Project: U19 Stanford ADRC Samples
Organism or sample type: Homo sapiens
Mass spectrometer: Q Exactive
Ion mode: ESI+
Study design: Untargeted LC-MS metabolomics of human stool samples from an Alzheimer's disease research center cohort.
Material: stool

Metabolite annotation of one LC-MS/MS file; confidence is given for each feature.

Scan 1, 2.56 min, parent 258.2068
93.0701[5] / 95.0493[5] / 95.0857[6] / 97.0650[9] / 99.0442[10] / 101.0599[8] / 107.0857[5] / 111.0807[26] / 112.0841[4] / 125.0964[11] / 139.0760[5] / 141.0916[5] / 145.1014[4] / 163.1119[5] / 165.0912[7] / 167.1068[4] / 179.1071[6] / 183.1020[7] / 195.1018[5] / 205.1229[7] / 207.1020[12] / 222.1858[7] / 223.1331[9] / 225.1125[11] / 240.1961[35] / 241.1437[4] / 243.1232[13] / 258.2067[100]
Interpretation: C14H28NO3+; most likely C14H27NO3 as [M+H]+. No structure assigned.
Possible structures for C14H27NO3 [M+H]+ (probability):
CC1NC(CCCCCCCC(=O)O)CCC1O: 12%
none of these: 88%
Peak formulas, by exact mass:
93.0701: C7H9+
95.0493: C6H7O+
95.0857: C7H11+
97.0650: C6H9O+
99.0442: C5H7O2+
101.0599: C5H9O2+
107.0857: C8H11+
111.0807: C7H11O+
125.0964: C8H13O+
139.0760: C8H11O2+
141.0916: C8H13O2+
145.1014: C11H13+
163.1119: C11H15O+ (loss of C3H13NO2)
222.1858: C14H24NO+ (loss of 2 H2O)
240.1961: C14H26NO2+ (loss of H2O)
258.2067: C14H28NO3+ precursor

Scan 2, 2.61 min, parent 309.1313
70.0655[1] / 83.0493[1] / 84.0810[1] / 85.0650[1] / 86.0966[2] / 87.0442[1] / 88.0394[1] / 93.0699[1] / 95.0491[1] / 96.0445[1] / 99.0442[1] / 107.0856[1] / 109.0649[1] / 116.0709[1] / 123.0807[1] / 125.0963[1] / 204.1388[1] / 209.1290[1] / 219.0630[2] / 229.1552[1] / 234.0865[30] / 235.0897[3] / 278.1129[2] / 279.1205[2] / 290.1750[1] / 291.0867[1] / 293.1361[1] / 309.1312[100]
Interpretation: C14H22NaO6+; most likely C14H22O6 as [M+Na]+. No structure assigned. Likely class: Benzene and substituted derivatives.
Possible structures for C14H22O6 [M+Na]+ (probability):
COc1cc(CCCO)cc(OC)c1OC(CO)CO: 34%
none of these: 66%
Peak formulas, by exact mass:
99.0442: C5H7O2+
219.0630: C10H12NaO4+ (loss of C4H10O2)
234.0865: C11H15NaO4+•
279.1205: C13H20NaO5+ (loss of CH2O)
309.1312: C14H22NaO6+ precursor

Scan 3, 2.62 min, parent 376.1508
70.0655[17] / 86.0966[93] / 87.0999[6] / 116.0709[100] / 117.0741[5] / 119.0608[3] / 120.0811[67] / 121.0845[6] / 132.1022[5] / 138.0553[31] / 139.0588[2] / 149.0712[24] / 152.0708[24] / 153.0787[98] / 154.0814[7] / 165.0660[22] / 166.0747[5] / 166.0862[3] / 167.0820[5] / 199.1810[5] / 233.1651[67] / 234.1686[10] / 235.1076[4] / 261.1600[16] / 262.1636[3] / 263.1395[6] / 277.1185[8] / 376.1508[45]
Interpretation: Ion formula probably C18H22N3O6+.
Peak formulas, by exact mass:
70.0655: C4H8N+
86.0966: C5H12N+
116.0709: C5H10NO2+
120.0811: C8H10N+
132.1022: C6H14NO2+
138.0553: C7H8NO2+
149.0712: C8H9N2O+
152.0708: C8H10NO2+
153.0787: C8H11NO2+•
165.0660: C8H9N2O2+
167.0820: C8H11N2O2+
261.1600: C15H21N2O2+
263.1395: C14H19N2O3+
277.1185: C14H17N2O4+ (loss of C4H5NO2)
376.1508: C18H22N3O6+ precursor

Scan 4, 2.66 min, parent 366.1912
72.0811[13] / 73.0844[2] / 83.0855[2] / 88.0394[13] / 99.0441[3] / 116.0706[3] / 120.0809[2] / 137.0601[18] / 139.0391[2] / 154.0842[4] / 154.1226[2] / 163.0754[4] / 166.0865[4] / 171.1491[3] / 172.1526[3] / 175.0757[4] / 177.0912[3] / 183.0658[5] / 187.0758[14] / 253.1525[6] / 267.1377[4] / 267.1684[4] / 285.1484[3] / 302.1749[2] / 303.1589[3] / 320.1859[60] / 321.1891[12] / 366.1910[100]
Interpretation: C19H28NO6+; most likely C19H27NO6 as [M+H]+. No structure assigned.
Peak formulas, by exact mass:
72.0811: C4H10N+
88.0394: C3H6NO2+
99.0441: C5H7O2+
116.0706: C5H10NO2+
120.0809: C8H10N+
137.0601: C8H9O2+
163.0754: C10H11O2+
166.0865: C9H12NO2+
175.0757: C11H11O2+
177.0912: C11H13O2+
183.0658: C9H11O4+
187.0758: C12H11O2+
267.1377: C18H19O2+ (loss of CH9NO4)
285.1484: C18H21O3+ (loss of CH7NO3)
302.1749: C18H24NO3+ (loss of CH2O2 + H2O)
303.1589: C18H23O4+ (loss of CH5NO2)
320.1859: C18H26NO4+ (loss of CH2O2)
366.1910: C19H28NO6+ precursor

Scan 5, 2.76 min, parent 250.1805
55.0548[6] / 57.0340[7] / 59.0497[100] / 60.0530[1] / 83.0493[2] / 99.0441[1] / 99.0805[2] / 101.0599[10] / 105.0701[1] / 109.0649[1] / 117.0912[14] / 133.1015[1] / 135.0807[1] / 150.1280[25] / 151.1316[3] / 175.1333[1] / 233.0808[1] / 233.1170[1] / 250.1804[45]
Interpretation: Composition C15H24NO2+; not identified further.
Peak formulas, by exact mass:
55.0548: C4H7+
57.0340: C3H5O+
59.0497: C3H7O+
101.0599: C5H9O2+
117.0912: C6H13O2+
150.1280: C10H16N+
250.1804: C15H24NO2+ precursor

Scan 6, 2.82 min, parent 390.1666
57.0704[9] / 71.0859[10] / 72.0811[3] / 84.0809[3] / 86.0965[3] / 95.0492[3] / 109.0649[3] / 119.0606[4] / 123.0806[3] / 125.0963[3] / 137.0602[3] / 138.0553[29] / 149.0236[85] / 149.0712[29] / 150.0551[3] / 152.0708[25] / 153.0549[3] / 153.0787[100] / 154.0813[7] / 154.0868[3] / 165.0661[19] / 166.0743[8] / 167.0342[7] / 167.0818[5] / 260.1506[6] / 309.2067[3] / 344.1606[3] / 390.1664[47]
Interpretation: Level 4: C19H23N3O6 | [M+H]+.
Peak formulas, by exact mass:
57.0704: C4H9+
71.0859: C5H11+
138.0553: C7H8NO2+
149.0236: C8H5O3+
149.0712: C8H9N2O+
152.0708: C8H10NO2+
153.0787: C8H11NO2+•
165.0661: C8H9N2O2+
167.0342: C8H7O4+
167.0818: C8H11N2O2+
390.1664: C19H24N3O6+ precursor

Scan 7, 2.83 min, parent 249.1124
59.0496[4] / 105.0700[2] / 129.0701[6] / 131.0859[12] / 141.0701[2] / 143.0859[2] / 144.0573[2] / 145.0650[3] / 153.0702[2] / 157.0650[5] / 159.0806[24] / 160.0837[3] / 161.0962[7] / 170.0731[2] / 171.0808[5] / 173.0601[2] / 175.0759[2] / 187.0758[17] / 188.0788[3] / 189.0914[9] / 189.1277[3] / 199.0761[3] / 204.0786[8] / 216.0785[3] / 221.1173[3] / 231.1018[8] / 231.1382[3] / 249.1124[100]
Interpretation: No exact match. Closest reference: 1-[3-hydroxy-2-(2-hydroxypropan-2-yl)-2,3-dihydro-1-benzofuran-5-yl]ethanone, CC(=O)c1ccc2c(c1)C(O)C(C(C)(C)O)O2 ([M+H-H2O]+ 219.1016), shifted by +30.0106 (+CH2O). Ion formula C14H17O4+. The formula is firmer than the structure.
Peak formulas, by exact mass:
105.0700: C8H9+
129.0701: C10H9+
131.0859: C10H11+
141.0701: C11H9+
145.0650: C10H9O+
157.0650: C11H9O+ (loss of C3H8O3)
159.0806: C11H11O+ (loss of C3H6O3)
161.0962: C11H13O+ (loss of C3H4O3)
171.0808: C12H11O+ (loss of C2H6O3)
175.0759: C11H11O2+ (loss of C3H6O2)
187.0758: C12H11O2+ (loss of C2H6O2)
189.0914: C12H13O2+ (loss of C2H4O2)
199.0761: C13H11O2+ (loss of CH6O2)
204.0786: C12H12O3+•
216.0785: C13H12O3+•
231.1018: C14H15O3+ (loss of H2O)
249.1124: C14H17O4+ precursor

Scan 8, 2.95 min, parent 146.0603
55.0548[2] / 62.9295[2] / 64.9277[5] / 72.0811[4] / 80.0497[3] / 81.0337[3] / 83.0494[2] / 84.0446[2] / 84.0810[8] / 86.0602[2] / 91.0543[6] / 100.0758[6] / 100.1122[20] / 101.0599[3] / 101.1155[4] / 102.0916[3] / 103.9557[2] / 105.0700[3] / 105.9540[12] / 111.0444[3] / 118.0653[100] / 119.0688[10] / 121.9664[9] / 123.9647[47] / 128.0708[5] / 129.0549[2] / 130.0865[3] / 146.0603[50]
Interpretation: Composition C9H8NO+; not identified further. Likely class: Indoles and derivatives.
Peak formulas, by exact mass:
91.0543: C7H7+ (loss of C2HNO)
118.0653: C8H8N+ (loss of CO)
146.0603: C9H8NO+ precursor

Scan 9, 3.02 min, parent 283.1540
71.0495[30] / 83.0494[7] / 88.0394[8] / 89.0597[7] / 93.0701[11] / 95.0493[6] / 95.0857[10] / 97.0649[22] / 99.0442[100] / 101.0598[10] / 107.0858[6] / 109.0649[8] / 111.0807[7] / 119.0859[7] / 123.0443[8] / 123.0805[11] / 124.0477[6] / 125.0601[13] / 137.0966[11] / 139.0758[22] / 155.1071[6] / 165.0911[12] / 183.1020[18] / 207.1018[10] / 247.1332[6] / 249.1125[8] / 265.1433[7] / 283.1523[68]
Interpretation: No confident match or formula.

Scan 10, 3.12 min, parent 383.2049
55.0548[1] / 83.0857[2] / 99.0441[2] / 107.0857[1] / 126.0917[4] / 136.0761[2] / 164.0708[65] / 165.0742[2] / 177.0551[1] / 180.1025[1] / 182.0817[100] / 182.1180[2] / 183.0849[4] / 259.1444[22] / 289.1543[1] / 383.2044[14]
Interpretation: Not annotated.

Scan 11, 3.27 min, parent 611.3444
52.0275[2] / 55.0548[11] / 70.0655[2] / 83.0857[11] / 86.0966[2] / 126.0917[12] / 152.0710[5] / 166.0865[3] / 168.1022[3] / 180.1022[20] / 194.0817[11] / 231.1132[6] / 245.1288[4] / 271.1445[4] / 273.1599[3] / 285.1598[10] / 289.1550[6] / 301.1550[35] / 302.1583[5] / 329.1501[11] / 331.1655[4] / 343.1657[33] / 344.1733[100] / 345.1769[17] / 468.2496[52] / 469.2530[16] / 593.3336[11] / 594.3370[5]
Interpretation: C33H47N4O7+; most likely C33H46N4O7 as [M+H]+. No structure assigned. Likely class: Tetrapyrroles and derivatives.
Peak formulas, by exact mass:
55.0548: C4H7+
83.0857: C6H11+
126.0917: C7H12NO+
152.0710: C8H10NO2+
180.1022: C10H14NO2+
194.0817: C10H12NO3+
231.1132: C13H15N2O2+
271.1445: C16H19N2O2+
285.1598: C17H21N2O2+
289.1550: C16H21N2O3+
301.1550: C17H21N2O3+
329.1501: C18H21N2O4+
343.1657: C19H23N2O4+
344.1733: C19H24N2O4+•
468.2496: C26H34N3O5+
593.3336: C33H45N4O6+ (loss of H2O)

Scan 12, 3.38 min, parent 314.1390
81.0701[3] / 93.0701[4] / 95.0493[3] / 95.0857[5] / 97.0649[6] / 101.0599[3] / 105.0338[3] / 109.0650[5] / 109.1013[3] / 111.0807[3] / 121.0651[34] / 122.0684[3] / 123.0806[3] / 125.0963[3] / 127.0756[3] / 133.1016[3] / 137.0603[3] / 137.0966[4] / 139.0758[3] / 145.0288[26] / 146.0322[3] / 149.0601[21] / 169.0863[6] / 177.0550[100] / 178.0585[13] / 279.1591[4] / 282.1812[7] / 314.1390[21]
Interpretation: [M+H]+ of C18H19NO4. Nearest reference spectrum feruloyltyramine, COc1cc(C=CC(=O)NCCc2ccc(O)cc2)ccc1O; the fit is partial, so an isomer is as likely. (Phenols).
Peak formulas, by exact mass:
93.0701: C7H9+
121.0651: C8H9O+
145.0288: C9H5O2+
177.0550: C10H9O3+
314.1390: C18H20NO4+ precursor

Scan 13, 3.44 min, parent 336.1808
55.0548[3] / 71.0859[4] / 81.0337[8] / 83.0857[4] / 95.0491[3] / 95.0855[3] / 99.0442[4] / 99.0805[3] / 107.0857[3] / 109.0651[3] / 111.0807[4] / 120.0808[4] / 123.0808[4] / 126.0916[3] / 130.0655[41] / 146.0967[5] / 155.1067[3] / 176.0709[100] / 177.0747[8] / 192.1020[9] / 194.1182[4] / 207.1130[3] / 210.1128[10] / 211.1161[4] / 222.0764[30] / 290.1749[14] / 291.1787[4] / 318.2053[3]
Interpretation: C18H26NO5+; most likely C18H25NO5 as [M+H]+. No structure assigned. Likely class: Carboxylic acids and derivatives.
Possible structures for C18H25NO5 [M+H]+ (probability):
CCCCCC(=O)CC(NC(Cc1ccccc1)C(=O)O)C(=O)O (in silico): 17%
none of these: 83%
Peak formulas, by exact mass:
71.0859: C5H11+
81.0337: C5H5O+
83.0857: C6H11+
130.0655: C9H8N+
146.0967: C10H12N+
176.0709: C10H10NO2+
192.1020: C11H14NO2+
210.1128: C11H16NO3+
222.0764: C11H12NO4+
290.1749: C17H24NO3+ (loss of CH2O2)

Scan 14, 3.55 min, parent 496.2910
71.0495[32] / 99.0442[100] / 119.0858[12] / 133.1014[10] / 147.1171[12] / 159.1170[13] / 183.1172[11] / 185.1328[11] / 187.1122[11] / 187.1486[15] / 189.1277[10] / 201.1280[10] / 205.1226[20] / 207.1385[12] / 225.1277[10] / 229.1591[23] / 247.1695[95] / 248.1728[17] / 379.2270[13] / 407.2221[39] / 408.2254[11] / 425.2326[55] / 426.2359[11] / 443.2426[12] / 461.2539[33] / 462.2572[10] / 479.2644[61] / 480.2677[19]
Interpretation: C26H42NO8+; most likely C26H38O8 as [M+NH4]+. No structure assigned.
Peak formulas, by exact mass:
71.0495: C4H7O+
99.0442: C5H7O2+
119.0858: C9H11+
133.1014: C10H13+
147.1171: C11H15+
159.1170: C12H15+
183.1172: C14H15+
185.1328: C14H17+
187.1122: C13H15O+
187.1486: C14H19+
189.1277: C13H17O+
201.1280: C14H17O+
205.1226: C13H17O2+
207.1385: C13H19O2+
225.1277: C16H17O+
229.1591: C16H21O+
247.1695: C16H23O2+
379.2270: C25H31O3+
407.2221: C26H31O4+ (loss of H11NO4)
425.2326: C26H33O5+ (loss of H9NO3)
443.2426: C26H35O6+ (loss of 2 H2O + NH3)
461.2539: C26H37O7+ (loss of H2O + NH3)
479.2644: C26H39O8+ (loss of NH3)

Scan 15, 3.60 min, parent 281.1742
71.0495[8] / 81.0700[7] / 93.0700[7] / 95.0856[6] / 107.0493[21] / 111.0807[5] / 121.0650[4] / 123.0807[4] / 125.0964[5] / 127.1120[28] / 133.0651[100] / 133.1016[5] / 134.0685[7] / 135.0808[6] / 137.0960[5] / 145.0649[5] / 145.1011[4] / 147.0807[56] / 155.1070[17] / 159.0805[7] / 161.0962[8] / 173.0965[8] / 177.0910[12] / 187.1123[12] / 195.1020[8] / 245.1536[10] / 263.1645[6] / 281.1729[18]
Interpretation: Composition C16H25O4+; not identified further.
Peak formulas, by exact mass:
71.0495: C4H7O+
81.0700: C6H9+
93.0700: C7H9+
95.0856: C7H11+
107.0493: C7H7O+
111.0807: C7H11O+
121.0650: C8H9O+
123.0807: C8H11O+
125.0964: C8H13O+
127.1120: C8H15O+
133.0651: C9H9O+
133.1016: C10H13+
135.0808: C9H11O+
137.0960: C9H13O+
145.0649: C10H9O+
145.1011: C11H13+
147.0807: C10H11O+
155.1070: C9H15O2+
161.0962: C11H13O+
177.0910: C11H13O2+
187.1123: C13H15O+ (loss of C3H10O3)
195.1020: C11H15O3+ (loss of C5H10O)
245.1536: C16H21O2+ (loss of 2 H2O)
263.1645: C16H23O3+ (loss of H2O)
281.1729: C16H25O4+ precursor

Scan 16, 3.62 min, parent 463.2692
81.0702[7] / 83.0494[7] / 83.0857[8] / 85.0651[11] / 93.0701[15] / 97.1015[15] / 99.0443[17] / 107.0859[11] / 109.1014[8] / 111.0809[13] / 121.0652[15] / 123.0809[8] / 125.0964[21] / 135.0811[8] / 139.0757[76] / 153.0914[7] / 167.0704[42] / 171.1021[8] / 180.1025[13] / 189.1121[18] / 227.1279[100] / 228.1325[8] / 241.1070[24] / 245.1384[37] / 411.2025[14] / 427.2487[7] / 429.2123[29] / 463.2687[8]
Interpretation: Composition C26H39O7+; not identified further.
Peak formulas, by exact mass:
81.0702: C6H9+
83.0494: C5H7O+
83.0857: C6H11+
85.0651: C5H9O+
93.0701: C7H9+
97.1015: C7H13+
99.0443: C5H7O2+
107.0859: C8H11+
109.1014: C8H13+
111.0809: C7H11O+
121.0652: C8H9O+
123.0809: C8H11O+
125.0964: C8H13O+
135.0811: C9H11O+
139.0757: C8H11O2+
153.0914: C9H13O2+
167.0704: C9H11O3+
171.1021: C9H15O3+
189.1121: C9H17O4+
227.1279: C12H19O4+
241.1070: C12H17O5+
245.1384: C12H21O5+
427.2487: C26H35O5+ (loss of 2 H2O)
463.2687: C26H39O7+ precursor

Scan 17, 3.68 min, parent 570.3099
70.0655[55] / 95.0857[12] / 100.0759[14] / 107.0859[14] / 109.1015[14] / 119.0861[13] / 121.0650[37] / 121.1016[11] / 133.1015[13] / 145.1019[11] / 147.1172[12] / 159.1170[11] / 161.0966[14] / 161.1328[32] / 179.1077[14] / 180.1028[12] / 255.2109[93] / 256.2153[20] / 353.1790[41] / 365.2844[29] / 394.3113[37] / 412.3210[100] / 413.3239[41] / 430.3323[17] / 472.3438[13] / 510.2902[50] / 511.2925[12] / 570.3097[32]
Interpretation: C29H48NO8S+; most likely C29H47NO8S as [M+H]+. No structure assigned. Likely class: Steroids and steroid derivatives.
Peak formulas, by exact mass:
70.0655: C4H8N+
95.0857: C7H11+
100.0759: C5H10NO+
107.0859: C8H11+
109.1015: C8H13+
119.0861: C9H11+
121.0650: C8H9O+
121.1016: C9H13+
133.1015: C10H13+
145.1019: C11H13+
147.1172: C11H15+
159.1170: C12H15+
161.0966: C11H13O+
161.1328: C12H17+
179.1077: C11H15O2+
180.1028: C10H14NO2+
255.2109: C19H27+
353.1790: C19H29O4S+
365.2844: C26H37O+
394.3113: C27H40NO+
412.3210: C27H42NO2+
430.3323: C27H44NO3+
472.3438: C29H46NO4+ (loss of H2O4S)
510.2902: C27H44NO6S+ (loss of C2H4O2)
570.3097: C29H48NO8S+ precursor

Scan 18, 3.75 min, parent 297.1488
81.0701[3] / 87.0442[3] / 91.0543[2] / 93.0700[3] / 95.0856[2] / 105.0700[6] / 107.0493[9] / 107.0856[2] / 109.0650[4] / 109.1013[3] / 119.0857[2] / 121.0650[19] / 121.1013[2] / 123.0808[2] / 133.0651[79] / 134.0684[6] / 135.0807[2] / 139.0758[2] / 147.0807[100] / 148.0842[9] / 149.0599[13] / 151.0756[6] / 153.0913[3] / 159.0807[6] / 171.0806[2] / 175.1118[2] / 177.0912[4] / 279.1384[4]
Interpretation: Composition C19H21O3+; not identified further.
Peak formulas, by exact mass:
105.0700: C8H9+
107.0493: C7H7O+
121.0650: C8H9O+
133.0651: C9H9O+
147.0807: C10H11O+
149.0599: C9H9O2+
151.0756: C9H11O2+
159.0807: C11H11O+
177.0912: C11H13O2+
279.1384: C19H19O2+ (loss of H2O)

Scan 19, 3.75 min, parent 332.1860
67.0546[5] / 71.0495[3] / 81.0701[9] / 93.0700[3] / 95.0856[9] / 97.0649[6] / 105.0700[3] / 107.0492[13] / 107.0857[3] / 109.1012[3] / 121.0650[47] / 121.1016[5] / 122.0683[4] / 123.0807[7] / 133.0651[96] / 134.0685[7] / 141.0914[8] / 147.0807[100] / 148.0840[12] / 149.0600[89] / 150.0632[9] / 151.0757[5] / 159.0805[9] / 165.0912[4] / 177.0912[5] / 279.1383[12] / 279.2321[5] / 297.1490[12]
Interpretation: C19H26NO4+; most likely C19H22O4 as [M+NH4]+. No structure assigned. Likely class: Diarylheptanoids.
Peak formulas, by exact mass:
67.0546: C5H7+
81.0701: C6H9+
95.0856: C7H11+
97.0649: C6H9O+
107.0492: C7H7O+
121.0650: C8H9O+
121.1016: C9H13+
123.0807: C8H11O+
133.0651: C9H9O+
141.0914: C8H13O2+
147.0807: C10H11O+
149.0600: C9H9O2+
151.0757: C9H11O2+
159.0805: C11H11O+
177.0912: C11H13O2+
279.1383: C19H19O2+ (loss of 2 H2O + NH3)
297.1490: C19H21O3+ (loss of H2O + NH3)

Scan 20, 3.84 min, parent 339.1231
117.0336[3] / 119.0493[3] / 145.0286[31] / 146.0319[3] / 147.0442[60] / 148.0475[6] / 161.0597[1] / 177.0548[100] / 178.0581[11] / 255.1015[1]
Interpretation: [M+H]+ of C20H18O5. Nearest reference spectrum Demethoxycurcumin, Oc1ccc(C=CC(=O)CC(=O)C=Cc2ccc(O)c(OC)c2)cc1; the fit is partial, so an isomer is as likely. Compound class: Phenylpropanoids and polyketides / Diarylheptanoids.
Peak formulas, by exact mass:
117.0336: C8H5O+
119.0493: C8H7O+
145.0286: C9H5O2+
147.0442: C9H7O2+
161.0597: C10H9O2+
177.0548: C10H9O3+
255.1015: C16H15O3+ (loss of C4H4O2)
